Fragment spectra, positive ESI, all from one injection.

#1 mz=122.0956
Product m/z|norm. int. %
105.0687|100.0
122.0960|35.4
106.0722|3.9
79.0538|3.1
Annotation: Ion formula C8H12N+; adduct and structure open. RT 1.0 min.
Assigned peaks: 105.0687 C8H9+ | 122.0960 C8H12N+ (precursor)

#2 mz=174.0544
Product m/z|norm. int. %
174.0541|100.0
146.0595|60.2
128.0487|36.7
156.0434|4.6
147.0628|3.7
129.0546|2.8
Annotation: Ion C10H8NO2+, likely [M+H]+ of C10H7NO2; structure open. RT 1.7 min.
Structure candidates for C10H7NO2 [M+H]+, most likely first: 2-quinolinecarboxylic acid, O=C(O)c1ccc2ccccc2n1 30% | other 70%
Assigned peaks: 128.0487 C9H6N+ | 146.0595 C9H8NO+ | 156.0434 C10H6NO+ | 174.0541 C10H8NO2+ (precursor)

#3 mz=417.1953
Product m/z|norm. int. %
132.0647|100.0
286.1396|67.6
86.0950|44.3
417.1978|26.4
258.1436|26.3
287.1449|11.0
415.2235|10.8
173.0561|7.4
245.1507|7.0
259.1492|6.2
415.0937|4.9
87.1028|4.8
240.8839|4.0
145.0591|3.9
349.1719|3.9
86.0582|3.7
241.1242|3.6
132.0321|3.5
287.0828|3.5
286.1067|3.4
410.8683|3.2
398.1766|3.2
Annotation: Ion C17H29N4O8+, likely [M+H]+ of C17H28N4O8; structure open. Class: Carboxylic acids and derivatives. RT 1.8 min.
Structure candidates for C17H28N4O8 [M+H]+, most likely first: CCC(C)C(NC(=O)C(CC(=O)O)NC(=O)CN)C(=O)N1CC(O)CC1C(=O)O (in silico) 7% | CC(C)CC(NC(=O)CNC(=O)C(N)CC(=O)O)C(=O)N1CC(O)CC1C(=O)O (in silico) 7% | CCC(C)C(NC(=O)CNC(=O)C(N)CC(=O)O)C(=O)N1CC(O)CC1C(=O)O (in silico) 4% | other 82%
Assigned peaks: 132.0647 C5H10NO3+ | 173.0561 C6H9N2O4+ | 245.1507 C11H21N2O4+ | 258.1436 C11H20N3O4+ | 286.1396 C12H20N3O5+ | 417.1978 C17H29N4O8+ (precursor)

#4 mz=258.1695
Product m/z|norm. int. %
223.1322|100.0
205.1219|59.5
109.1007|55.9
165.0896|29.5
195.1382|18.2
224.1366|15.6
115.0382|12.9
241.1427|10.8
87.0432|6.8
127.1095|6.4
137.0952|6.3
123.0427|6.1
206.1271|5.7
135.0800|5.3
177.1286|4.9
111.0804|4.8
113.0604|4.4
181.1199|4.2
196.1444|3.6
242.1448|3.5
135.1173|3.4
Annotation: Ion C13H24NO4+, likely [M+NH4]+ of C13H20O4; structure open. RT 3.4 min.
Assigned peaks: 87.0432 C4H7O2+ | 109.1007 C8H13+ | 111.0804 C7H11O+ | 113.0604 C6H9O2+ | 115.0382 C5H7O3+ | 135.0800 C9H11O+ | 137.0952 C9H13O+ | 165.0896 C10H13O2+ | 195.1382 C12H19O2+ | 205.1219 C13H17O2+ | 223.1322 C13H19O3+ | 241.1427 C13H21O4+

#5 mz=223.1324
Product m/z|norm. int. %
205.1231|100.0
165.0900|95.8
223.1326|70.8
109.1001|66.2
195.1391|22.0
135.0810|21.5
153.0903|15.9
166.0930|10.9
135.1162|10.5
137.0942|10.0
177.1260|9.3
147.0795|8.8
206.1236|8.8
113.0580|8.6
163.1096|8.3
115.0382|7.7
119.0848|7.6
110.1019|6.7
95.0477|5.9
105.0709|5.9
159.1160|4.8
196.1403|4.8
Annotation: Ion formula C13H19O3+; adduct and structure open. RT 3.4 min.
Assigned peaks: 109.1001 C8H13+ | 115.0382 C5H7O3+ | 119.0848 C9H11+ | 135.0810 C9H11O+ | 135.1162 C10H15+ | 147.0795 C10H11O+ | 153.0903 C9H13O2+ | 159.1160 C12H15+ | 165.0900 C10H13O2+ | 177.1260 C12H17O+ | 205.1231 C13H17O2+ | 223.1326 C13H19O3+ (precursor)

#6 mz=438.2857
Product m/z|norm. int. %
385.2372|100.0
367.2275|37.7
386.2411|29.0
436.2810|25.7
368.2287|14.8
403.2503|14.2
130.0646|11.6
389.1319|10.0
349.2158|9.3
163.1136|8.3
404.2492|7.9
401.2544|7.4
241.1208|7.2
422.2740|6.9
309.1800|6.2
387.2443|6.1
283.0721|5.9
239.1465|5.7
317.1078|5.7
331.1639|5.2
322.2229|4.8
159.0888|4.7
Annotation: Ion formula C24H40NO6+; adduct and structure open. Class: Steroids and steroid derivatives. RT 4.0 min.
Assigned peaks: 322.2229 C15H32NO6+ | 349.2158 C24H29O2+ | 367.2275 C24H31O3+ | 385.2372 C24H33O4+

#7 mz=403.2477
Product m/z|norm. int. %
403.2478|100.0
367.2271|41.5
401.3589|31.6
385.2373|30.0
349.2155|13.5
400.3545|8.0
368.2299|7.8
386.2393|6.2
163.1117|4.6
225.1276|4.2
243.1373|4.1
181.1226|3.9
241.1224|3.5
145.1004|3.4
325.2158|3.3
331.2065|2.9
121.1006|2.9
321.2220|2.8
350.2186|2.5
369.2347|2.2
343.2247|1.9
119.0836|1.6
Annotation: Ion formula C24H35O5+; adduct and structure open. RT 4.4 min.
Assigned peaks: 121.1006 C9H13+ | 145.1004 C11H13+ | 163.1117 C11H15O+ | 181.1226 C11H17O2+ | 225.1276 C16H17O+ | 241.1224 C16H17O2+ | 243.1373 C16H19O2+ | 321.2220 C23H29O+ | 325.2158 C22H29O2+ | 331.2065 C24H27O+ | 343.2247 C22H31O3+ | 349.2155 C24H29O2+ | 367.2271 C24H31O3+ | 385.2373 C24H33O4+ | 403.2478 C24H35O5+ (precursor)

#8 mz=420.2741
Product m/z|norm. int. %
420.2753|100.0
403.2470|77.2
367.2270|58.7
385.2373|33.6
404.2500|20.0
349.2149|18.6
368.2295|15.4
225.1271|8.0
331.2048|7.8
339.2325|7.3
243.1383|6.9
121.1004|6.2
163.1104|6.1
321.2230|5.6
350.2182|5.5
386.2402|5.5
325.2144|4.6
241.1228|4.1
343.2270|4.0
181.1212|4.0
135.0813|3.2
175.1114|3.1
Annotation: Ion formula C24H38NO5+; adduct and structure open. Class: Steroids and steroid derivatives. RT 4.4 min.
Assigned peaks: 121.1004 C9H13+ | 163.1104 C11H15O+ | 181.1212 C11H17O2+ | 225.1271 C16H17O+ | 243.1383 C16H19O2+ | 325.2144 C22H29O2+ | 331.2048 C24H27O+ | 339.2325 C23H31O2+ | 343.2270 C22H31O3+ | 349.2149 C24H29O2+ | 367.2270 C24H31O3+ | 385.2373 C24H33O4+ | 403.2470 C24H35O5+ | 420.2753 C24H38NO5+ (precursor)

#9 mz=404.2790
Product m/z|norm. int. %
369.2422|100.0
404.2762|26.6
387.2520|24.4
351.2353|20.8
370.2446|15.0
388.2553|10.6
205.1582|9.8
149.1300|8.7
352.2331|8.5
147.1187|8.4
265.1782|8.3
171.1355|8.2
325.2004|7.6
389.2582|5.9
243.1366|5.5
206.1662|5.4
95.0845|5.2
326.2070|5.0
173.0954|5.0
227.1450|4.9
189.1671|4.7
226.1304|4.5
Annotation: Ion formula C24H38NO4+; adduct and structure open. RT 5.1 min.
Assigned peaks: 95.0845 C7H11+ | 173.0954 C12H13O+ | 205.1582 C14H21O+ | 243.1366 C16H19O2+ | 265.1782 C16H25O3+ | 369.2422 C24H33O3+ | 387.2520 C24H35O4+ | 404.2762 C24H38NO4+ (precursor)

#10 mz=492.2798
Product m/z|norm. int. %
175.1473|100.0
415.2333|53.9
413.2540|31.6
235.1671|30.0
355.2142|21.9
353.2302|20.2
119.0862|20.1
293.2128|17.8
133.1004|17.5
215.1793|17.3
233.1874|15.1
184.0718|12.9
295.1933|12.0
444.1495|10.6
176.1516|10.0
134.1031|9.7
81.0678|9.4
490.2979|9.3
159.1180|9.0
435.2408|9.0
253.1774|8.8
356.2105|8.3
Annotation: Ion formula C23H42NO10+; adduct and structure open. RT 5.3 min.
Assigned peaks: 119.0862 C9H11+ | 133.1004 C10H13+ | 175.1473 C13H19+ | 184.0718 C9H12O4+• | 215.1793 C16H23+ | 293.2128 C21H27N+• | 295.1933 C20H25NO+• | 353.2302 C20H33O5+ | 355.2142 C22H29NO3+• | 413.2540 C22H37O7+ | 415.2333 C21H35O8+

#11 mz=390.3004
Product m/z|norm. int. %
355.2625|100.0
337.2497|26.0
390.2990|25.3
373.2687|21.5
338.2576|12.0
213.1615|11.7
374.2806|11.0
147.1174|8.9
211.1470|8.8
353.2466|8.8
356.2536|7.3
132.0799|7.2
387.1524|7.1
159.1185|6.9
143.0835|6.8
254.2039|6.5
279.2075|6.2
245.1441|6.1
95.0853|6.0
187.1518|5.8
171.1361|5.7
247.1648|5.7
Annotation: Ion formula C24H40NO3+; adduct and structure open. RT 5.4 min.
Assigned peaks: 95.0853 C7H11+ | 147.1174 C11H15+ | 211.1470 C16H19+ | 337.2497 C24H33O+ | 338.2576 C24H34O+• | 355.2625 C24H35O2+ | 374.2806 C24H38O3+• | 390.2990 C24H40NO3+ (precursor)

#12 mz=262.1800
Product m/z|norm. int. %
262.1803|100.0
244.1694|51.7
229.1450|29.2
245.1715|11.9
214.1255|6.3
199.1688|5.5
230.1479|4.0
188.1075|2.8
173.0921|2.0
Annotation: Ion C16H24NO2+, likely [M+H]+ of C16H23NO2; structure open. RT 5.6 min.
Assigned peaks: 188.1075 C12H14NO+ | 229.1450 C15H19NO+• | 244.1694 C16H22NO+ | 262.1803 C16H24NO2+ (precursor)

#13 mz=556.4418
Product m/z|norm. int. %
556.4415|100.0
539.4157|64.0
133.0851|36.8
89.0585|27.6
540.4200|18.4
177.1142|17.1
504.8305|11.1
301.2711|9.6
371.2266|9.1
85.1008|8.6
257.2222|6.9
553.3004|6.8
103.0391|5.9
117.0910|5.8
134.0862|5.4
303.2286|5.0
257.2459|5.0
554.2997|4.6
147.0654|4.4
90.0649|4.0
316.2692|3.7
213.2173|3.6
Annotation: Ion formula C28H62NO9+; adduct and structure open. RT 6.6 min.
Assigned peaks: 85.1008 C6H13+ | 89.0585 C4H9O2+ | 103.0391 C4H7O3+ | 117.0910 C6H13O2+ | 133.0851 C6H13O3+ | 147.0654 C6H11O4+ | 257.2459 C16H33O2+ | 301.2711 C18H37O3+ | 371.2266 C16H35O9+ | 539.4157 C28H59O9+ | 556.4415 C28H62NO9+ (precursor)

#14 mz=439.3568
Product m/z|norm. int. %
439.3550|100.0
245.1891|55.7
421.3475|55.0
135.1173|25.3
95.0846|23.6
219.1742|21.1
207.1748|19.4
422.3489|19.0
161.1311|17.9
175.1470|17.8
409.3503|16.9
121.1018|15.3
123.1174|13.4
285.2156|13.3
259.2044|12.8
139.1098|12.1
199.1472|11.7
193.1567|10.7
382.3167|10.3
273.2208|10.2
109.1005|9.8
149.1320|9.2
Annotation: Ion formula C30H47O2+; adduct and structure open. RT 6.7 min.
Assigned peaks: 95.0846 C7H11+ | 109.1005 C8H13+ | 121.1018 C9H13+ | 123.1174 C9H15+ | 135.1173 C10H15+ | 149.1320 C11H17+ | 175.1470 C13H19+ | 199.1472 C15H19+ | 207.1748 C14H23O+ | 219.1742 C15H23O+ | 245.1891 C17H25O+ | 259.2044 C18H27O+ | 273.2208 C19H29O+ | 421.3475 C30H45O+ | 439.3550 C30H47O2+ (precursor)

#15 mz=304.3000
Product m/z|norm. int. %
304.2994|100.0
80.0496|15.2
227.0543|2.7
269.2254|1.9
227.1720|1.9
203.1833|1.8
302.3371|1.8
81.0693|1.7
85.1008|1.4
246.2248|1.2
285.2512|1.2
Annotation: Ion formula C21H38N+; adduct and structure open. RT 7.3 min.
Assigned peaks: 80.0496 C5H6N+ | 81.0693 C6H9+ | 85.1008 C6H13+ | 304.2994 C21H38N+ (precursor)

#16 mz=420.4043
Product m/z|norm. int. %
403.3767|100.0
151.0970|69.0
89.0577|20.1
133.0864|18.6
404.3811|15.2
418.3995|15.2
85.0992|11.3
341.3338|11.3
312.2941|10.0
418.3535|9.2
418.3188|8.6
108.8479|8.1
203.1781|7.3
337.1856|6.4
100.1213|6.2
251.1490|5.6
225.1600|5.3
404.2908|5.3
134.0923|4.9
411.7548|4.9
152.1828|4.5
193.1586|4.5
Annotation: Ion formula C24H54NO4+; adduct and structure open. This ion alone may not settle the call. RT 8.6 min.
Assigned peaks: 151.0970 C6H15O4+ | 193.1586 C13H21O+ | 203.1781 C15H23+ | 403.3767 C24H51O4+

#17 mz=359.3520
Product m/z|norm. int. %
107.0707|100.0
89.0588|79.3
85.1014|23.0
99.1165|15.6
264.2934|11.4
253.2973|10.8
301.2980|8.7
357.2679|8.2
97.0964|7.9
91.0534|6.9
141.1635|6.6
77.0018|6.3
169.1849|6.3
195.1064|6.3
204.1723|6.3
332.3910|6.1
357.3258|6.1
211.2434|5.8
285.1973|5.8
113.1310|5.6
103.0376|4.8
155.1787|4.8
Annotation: Ion C22H47O3+, likely [M+H]+ of C22H46O3; structure open. RT 8.6 min.
Structure candidates for C22H46O3 [M+H]+, most likely first: 2-(2-octadecoxyethoxy)ethanol, CCCCCCCCCCCCCCCCCCOCCOCCO 42% | 2-[2-(16-methylheptadecoxy)ethoxy]ethanol, CC(C)CCCCCCCCCCCCCCCOCCOCCO 6% | other 52%
Assigned peaks: 85.1014 C6H13+ | 99.1165 C7H15+ | 107.0707 C4H11O3+ | 141.1635 C10H21+ | 155.1787 C11H23+

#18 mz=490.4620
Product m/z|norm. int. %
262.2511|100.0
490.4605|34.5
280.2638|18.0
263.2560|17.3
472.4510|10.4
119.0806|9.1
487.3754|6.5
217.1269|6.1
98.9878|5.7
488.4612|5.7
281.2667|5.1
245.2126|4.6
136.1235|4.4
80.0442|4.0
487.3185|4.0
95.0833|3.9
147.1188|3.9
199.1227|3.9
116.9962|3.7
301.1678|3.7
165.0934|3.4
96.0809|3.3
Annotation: Ion formula C32H60NO2+; adduct and structure open. RT 9.0 min.
Assigned peaks: 262.2511 C18H32N+ | 280.2638 C18H34NO+ | 472.4510 C32H58NO+ | 490.4605 C32H60NO2+ (precursor)

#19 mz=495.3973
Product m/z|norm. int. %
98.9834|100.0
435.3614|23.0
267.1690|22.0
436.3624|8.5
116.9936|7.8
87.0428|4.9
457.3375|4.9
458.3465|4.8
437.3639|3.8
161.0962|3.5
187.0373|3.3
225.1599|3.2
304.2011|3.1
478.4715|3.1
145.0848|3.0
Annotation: No annotation. RT 9.1 min.

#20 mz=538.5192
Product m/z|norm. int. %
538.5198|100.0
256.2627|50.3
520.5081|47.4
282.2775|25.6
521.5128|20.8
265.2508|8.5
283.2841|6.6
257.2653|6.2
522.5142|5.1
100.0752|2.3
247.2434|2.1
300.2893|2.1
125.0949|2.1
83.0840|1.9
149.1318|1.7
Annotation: Ion formula C34H68NO3+; adduct and structure open. RT 9.3 min.
Assigned peaks: 100.0752 C5H10NO+ | 125.0949 C8H13O+ | 256.2627 C16H34NO+ | 265.2508 C18H33O+ | 282.2775 C18H36NO+ | 300.2893 C18H38NO2+ | 520.5081 C34H66NO2+ | 538.5198 C34H68NO3+ (precursor)

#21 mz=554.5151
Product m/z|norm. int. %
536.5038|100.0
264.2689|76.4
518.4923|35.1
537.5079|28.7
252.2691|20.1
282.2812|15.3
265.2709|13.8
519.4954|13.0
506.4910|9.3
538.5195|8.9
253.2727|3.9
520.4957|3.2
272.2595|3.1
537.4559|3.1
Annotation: Tentative: Cer 34:1;O3 (C34H67NO4, [M+H]+). RT 9.5 min.
Assigned peaks: 252.2691 C17H34N+ | 272.2595 C16H34NO2+ | 506.4910 C33H64NO2+ | 518.4923 C34H64NO2+ | 536.5038 C34H66NO3+

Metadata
Species: Homo sapiens
Instrument: maXis
Study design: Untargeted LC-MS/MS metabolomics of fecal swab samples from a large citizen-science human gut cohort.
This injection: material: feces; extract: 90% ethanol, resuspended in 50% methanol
Project: AmericanGut3K dataset
